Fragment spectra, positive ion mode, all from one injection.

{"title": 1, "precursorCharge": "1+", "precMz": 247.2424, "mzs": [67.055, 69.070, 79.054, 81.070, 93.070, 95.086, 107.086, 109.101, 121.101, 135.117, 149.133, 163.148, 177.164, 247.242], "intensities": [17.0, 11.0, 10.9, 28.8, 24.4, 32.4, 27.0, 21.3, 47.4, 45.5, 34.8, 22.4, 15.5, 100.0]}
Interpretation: The ion is C18H31+. Observed at 6.7 min.
Fragment ions: 67.055 = C5H7+ (loss of C13H24); 69.070 = C5H9+ (loss of C13H22); 79.054 = C6H7+ (loss of C12H24); 81.070 = C6H9+ (loss of C12H22); 93.070 = C7H9+ (loss of C11H22); 95.086 = C7H11+ (loss of C11H20); 107.086 = C8H11+ (loss of C10H20); 109.101 = C8H13+ (loss of C10H18); 121.101 = C9H13+ (loss of C9H18); 135.117 = C10H15+ (loss of C8H16); 149.133 = C11H17+ (loss of C7H14); 163.148 = C12H19+ (loss of C6H12); 177.164 = C13H21+ (loss of C5H10); 247.242 = precursor

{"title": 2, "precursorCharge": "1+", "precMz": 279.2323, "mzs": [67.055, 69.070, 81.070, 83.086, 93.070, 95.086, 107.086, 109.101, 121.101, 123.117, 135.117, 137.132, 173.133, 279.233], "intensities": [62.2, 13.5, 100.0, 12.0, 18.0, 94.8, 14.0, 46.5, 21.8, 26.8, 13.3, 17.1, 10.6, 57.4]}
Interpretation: The ion is C18H31O2+. Class: Fatty Acyls. Observed at 6.9 min.
Fragment ions: 67.055 = C5H7+; 69.070 = C5H9+; 81.070 = C6H9+ (loss of C12H22O2); 83.086 = C6H11+ (loss of C12H20O2); 93.070 = C7H9+ (loss of C11H22O2); 95.086 = C7H11+ (loss of C11H20O2); 107.086 = C8H11+ (loss of C10H20O2); 109.101 = C8H13+ (loss of C10H18O2); 121.101 = C9H13+ (loss of C9H18O2); 123.117 = C9H15+ (loss of C9H16O2); 135.117 = C10H15+ (loss of C8H16O2); 137.132 = C10H17+ (loss of C8H14O2); 279.233 = precursor

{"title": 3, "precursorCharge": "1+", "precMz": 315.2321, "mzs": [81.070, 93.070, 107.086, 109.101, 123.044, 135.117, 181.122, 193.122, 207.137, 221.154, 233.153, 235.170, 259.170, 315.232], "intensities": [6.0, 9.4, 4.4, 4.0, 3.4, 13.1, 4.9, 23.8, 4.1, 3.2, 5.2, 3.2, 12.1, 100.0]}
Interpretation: Likely formula C21H30O2 ([M+H]+, ion C21H31O2+). Observed at 6.8 min.
Fragment ions: 81.070 = C6H9+; 93.070 = C7H9+; 107.086 = C8H11+; 109.101 = C8H13+; 123.044 = C7H7O2+ (loss of C14H24); 135.117 = C10H15+ (loss of C11H16O2); 181.122 = C11H17O2+ (loss of C10H14); 193.122 = C12H17O2+ (loss of C9H14); 207.137 = C13H19O2+ (loss of C8H12); 221.154 = C14H21O2+ (loss of C7H10); 233.153 = C15H21O2+ (loss of C6H10); 235.170 = C15H23O2+ (loss of C6H8); 259.170 = C17H23O2+ (loss of C4H8); 315.232 = precursor
Ranked candidates for C21H30O2 [M+H]+: 0.20 delta9-Tetrahydrocannabinol, CCCCCc1cc(O)c2c(c1)OC(C)(C)C1CCC(C)=CC21; 0.19 Cannabidiol, C=C(C)C1CCC(C)=CC1c1c(O)cc(CCCCC)cc1O; 0.04 Isotetrahydrocannabinol, C=C(C)C1CCC2(C)CC1c1c(O)cc(CCCCC)cc1O2; 0.04 C=C(C)C1CCC=C(C)C1c1c(O)cc(CCCCC)cc1O; 0.04 CC=CC1CCC(C)=CC1c1c(O)cc(CCCCC)cc1O; 0.49 other

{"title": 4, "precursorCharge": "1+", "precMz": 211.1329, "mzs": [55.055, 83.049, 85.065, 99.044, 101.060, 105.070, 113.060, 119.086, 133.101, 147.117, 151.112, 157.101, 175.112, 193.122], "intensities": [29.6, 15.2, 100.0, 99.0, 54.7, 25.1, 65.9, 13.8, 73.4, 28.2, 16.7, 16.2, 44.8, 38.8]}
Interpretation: The ion is C12H19O3+. Observed at 7.5 min.
Fragment ions: 55.055 = C4H7+ (loss of C8H12O3); 83.049 = C5H7O+ (loss of C7H12O2); 85.065 = C5H9O+ (loss of C7H10O2); 99.044 = C5H7O2+ (loss of C7H12O); 101.060 = C5H9O2+ (loss of C7H10O); 105.070 = C8H9+ (loss of C4H10O3); 113.060 = C6H9O2+ (loss of C6H10O); 119.086 = C9H11+ (loss of C3H8O3); 133.101 = C10H13+ (loss of C2H6O3); 147.117 = C11H15+ (loss of CH2O2 + H2O); 151.112 = C10H15O+ (loss of C2H4O2); 157.101 = C12H13+ (loss of 3 H2O); 175.112 = C12H15O+ (loss of 2 H2O); 193.122 = C12H17O2+ (loss of H2O)

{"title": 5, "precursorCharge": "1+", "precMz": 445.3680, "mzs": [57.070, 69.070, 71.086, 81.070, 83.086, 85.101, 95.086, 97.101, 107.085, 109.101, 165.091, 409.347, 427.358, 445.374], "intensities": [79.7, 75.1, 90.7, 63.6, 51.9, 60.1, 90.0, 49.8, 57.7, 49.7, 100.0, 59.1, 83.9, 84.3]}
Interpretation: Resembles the [M+H-H2O]+ spectrum of cholestan-6-oxo-3,5-diol (LMST01010126) (CC(C)CCCC(C)C1CCC2C3CC(=O)C4(O)CC(O)CCC4(C)C3CCC12C, m/z 401.3414); the precursor differs by +C2H4O. That gives C29H49O3+. The link is tentative. Observed at 6.9 min.
Fragment ions: 57.070 = C4H9+; 69.070 = C5H9+; 71.086 = C5H11+; 81.070 = C6H9+; 83.086 = C6H11+; 95.086 = C7H11+; 97.101 = C7H13+; 107.085 = C8H11+; 109.101 = C8H13+; 165.091 = C10H13O2+; 409.347 = C29H45O+ (loss of 2 H2O); 427.358 = C29H47O2+ (loss of H2O)

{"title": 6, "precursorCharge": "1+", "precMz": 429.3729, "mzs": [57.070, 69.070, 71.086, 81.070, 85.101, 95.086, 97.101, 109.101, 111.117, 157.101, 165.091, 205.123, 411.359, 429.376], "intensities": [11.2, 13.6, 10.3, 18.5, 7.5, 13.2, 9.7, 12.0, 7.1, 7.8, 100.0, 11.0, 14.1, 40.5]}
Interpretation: The ion is C29H49O2+. Class: Prenol lipids. Observed at 7.5 min.
Fragment ions: 57.070 = C4H9+; 69.070 = C5H9+; 71.086 = C5H11+; 81.070 = C6H9+; 85.101 = C6H13+; 95.086 = C7H11+; 97.101 = C7H13+; 109.101 = C8H13+; 111.117 = C8H15+; 157.101 = C12H13+; 165.091 = C10H13O2+; 205.123 = C13H17O2+; 429.376 = precursor

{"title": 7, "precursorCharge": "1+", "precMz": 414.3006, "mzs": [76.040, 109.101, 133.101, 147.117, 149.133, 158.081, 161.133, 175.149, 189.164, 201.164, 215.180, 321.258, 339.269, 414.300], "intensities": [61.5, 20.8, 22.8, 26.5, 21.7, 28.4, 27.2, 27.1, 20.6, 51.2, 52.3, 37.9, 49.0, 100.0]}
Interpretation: Level 2: Glycoursodeoxycholic acid | C26H43NO5 | [M+H-2H2O]+ | CC(CCC(=O)NCC(=O)O)C1CCC2C3C(O)CC4CC(O)CCC4(C)C3CCC12C. (Lipids and lipid-like molecules / Steroids and steroid derivatives). Observed at 7.7 min.
Fragment ions: 76.040 = C2H6NO2+; 109.101 = C8H13+; 133.101 = C10H13+; 147.117 = C11H15+; 149.133 = C11H17+; 158.081 = C7H12NO3+ (*C(C)CCC(=O)NCC(=O)O); 161.133 = C12H17+; 175.149 = C13H19+; 189.164 = C14H21+; 201.164 = C15H21+; 215.180 = C16H23+ (loss of C10H17NO3); 321.258 = C24H33+ (loss of C2H7NO3); 339.269 = C24H35O+ (loss of C2H5NO2); 414.300 = precursor

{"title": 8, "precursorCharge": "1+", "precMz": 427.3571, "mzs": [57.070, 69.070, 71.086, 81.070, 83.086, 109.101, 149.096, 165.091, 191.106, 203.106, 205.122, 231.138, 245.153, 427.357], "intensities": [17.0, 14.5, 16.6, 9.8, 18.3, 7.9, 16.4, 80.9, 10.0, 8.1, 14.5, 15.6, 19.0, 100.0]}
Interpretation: The ion is C29H47O2+. Class: Prenol lipids. Observed at 7.9 min.
Fragment ions: 57.070 = C4H9+; 69.070 = C5H9+; 71.086 = C5H11+; 81.070 = C6H9+; 83.086 = C6H11+; 109.101 = C8H13+; 149.096 = C10H13O+; 165.091 = C10H13O2+; 191.106 = C12H15O2+; 203.106 = C13H15O2+; 205.122 = C13H17O2+; 231.138 = C15H19O2+ (loss of C14H28); 245.153 = C16H21O2+ (loss of C13H26); 427.357 = precursor

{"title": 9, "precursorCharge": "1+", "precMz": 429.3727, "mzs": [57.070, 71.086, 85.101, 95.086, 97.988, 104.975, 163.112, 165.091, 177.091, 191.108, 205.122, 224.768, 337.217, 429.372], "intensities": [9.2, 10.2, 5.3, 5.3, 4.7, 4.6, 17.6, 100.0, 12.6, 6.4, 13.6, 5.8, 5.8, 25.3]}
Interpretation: The ion is C29H49O2+. Class: Prenol lipids. Observed at 8.1 min.
Fragment ions: 57.070 = C4H9+; 71.086 = C5H11+; 85.101 = C6H13+; 95.086 = C7H11+; 163.112 = C11H15O+; 165.091 = C10H13O2+; 177.091 = C11H13O2+; 205.122 = C13H17O2+; 429.372 = precursor

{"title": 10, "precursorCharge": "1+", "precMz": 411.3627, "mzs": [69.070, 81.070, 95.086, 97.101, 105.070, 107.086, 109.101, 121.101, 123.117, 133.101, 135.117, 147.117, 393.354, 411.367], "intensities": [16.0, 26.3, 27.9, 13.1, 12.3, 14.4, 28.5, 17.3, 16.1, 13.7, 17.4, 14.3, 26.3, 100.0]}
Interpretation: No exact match. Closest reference: 25-Hydroxycholesterol, CC(CCCC(C)(C)O)C1CCC2C3CC=C4CC(O)CCC4(C)C3CCC12C ([M+H-H2O]+ 385.3465), shifted by +26.0157 (+C2H2). That gives C29H47O+. Suggests C2H2 more (two carbons and a double bond). The scaffold is a hypothesis. Observed at 6.9 min.
Fragment ions: 69.070 = C5H9+; 81.070 = C6H9+; 95.086 = C7H11+; 97.101 = C7H13+; 105.070 = C8H9+; 107.086 = C8H11+; 109.101 = C8H13+; 121.101 = C9H13+; 123.117 = C9H15+; 133.101 = C10H13+; 135.117 = C10H15+; 147.117 = C11H15+; 411.367 = precursor

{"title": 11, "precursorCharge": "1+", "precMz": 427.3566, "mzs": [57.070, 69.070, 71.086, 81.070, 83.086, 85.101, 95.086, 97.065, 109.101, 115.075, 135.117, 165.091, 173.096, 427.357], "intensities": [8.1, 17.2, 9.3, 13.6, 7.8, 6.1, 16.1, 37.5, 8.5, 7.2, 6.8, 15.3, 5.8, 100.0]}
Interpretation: The ion is C29H47O2+. Class: Steroids and steroid derivatives. Observed at 7.2 min.
Fragment ions: 57.070 = C4H9+; 69.070 = C5H9+; 71.086 = C5H11+; 81.070 = C6H9+; 83.086 = C6H11+; 85.101 = C6H13+; 95.086 = C7H11+; 97.065 = C6H9O+; 109.101 = C8H13+; 115.075 = C6H11O2+; 135.117 = C10H15+; 165.091 = C10H13O2+; 173.096 = C12H13O+; 427.357 = precursor

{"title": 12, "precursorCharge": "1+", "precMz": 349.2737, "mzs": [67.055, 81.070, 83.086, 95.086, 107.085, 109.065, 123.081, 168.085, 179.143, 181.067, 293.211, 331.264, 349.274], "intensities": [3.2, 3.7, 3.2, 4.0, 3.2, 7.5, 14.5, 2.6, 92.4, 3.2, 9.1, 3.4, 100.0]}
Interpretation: The ion is C22H37O3+. Observed at 7.8 min.
Fragment ions: 95.086 = C7H11+; 109.065 = C7H9O+; 123.081 = C8H11O+; 179.143 = C12H19O+ (loss of C10H18O2); 293.211 = C18H29O3+ (loss of C4H8); 349.274 = precursor

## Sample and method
Organism or sample type: Homo sapiens
Mass spectrometer: Q Exactive
Material: feces swab
Clinical group: Staphylococcus aureus device infection
Treatment: bacteriophage therapy with antibiotics
Method: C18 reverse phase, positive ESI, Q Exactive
Time: day 3
Extract: ethanol-water (9:1)
Study: Bacteriophage
Accession: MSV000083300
